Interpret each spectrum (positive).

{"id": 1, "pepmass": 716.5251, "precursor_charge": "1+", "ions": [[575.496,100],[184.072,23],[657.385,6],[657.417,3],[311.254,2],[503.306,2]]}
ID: Fragments are those of a phosphatidylethanolamine. Mass fits PE 34:2, C39H74NO8P, as [M+H]+. Retention 150 s.

{"id": 2, "pepmass": 249.1062, "precursor_charge": "1+", "ions": [[136.049,100],[114.066,13,"C4H8N3O+"],[59.989,3],[88.018,3],[119.032,3],[124.084,3]]}
ID: The ion is C8H14N6NaO2+. This ion alone may not settle the call. Retention 165 s.

{"id": 3, "pepmass": 395.0421, "precursor_charge": "1+", "ions": [[89.059,100],[219.972,100],[59.059,50,"C2H7N2+"],[133.092,50],[254.011,50]]}
ID: The ion is C16H17KN2NaO4S+. This ion alone may not settle the call. Retention 156 s.

{"id": 4, "pepmass": 572.3307, "precursor_charge": "1+", "ions": [[184.071,100],[513.258,19,"C24H43NaO8P+"],[572.336,19,"C27H52NNaO8P+ precursor"],[146.978,15],[467.250,11,"C23H41NaO6P+"],[86.096,7,"C5H12N+"],[367.283,7],[467.268,7],[85.025,4],[86.083,4]]}
ID: The ion is C27H52NNaO8P+. Retention 162 s.

{"id": 5, "pepmass": 136.0616, "precursor_charge": "1+", "ions": [[119.035,100,"C5H3N4+"],[92.024,48,"C4H2N3+"],[136.061,38,"C5H6N5+ precursor"],[67.031,17],[65.012,11,"C3HN2+"],[94.040,8,"C4H4N3+"],[109.049,5,"C4H5N4+"],[40.017,3],[55.028,3,"C2H3N2+"],[82.040,3,"C3H4N3+"]]}
ID: [M+H]+, C5H5N5, Nc1ncnc2[nH]cnc12, Adenine [level 2]. Retention 156 s.

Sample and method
Species: Homo sapiens
MS platform: ABI Sciex 6600 TripleTOF
Strain: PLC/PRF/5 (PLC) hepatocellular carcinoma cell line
Genotype: circLARP2 knockout
Material: Cultured cells
Sample: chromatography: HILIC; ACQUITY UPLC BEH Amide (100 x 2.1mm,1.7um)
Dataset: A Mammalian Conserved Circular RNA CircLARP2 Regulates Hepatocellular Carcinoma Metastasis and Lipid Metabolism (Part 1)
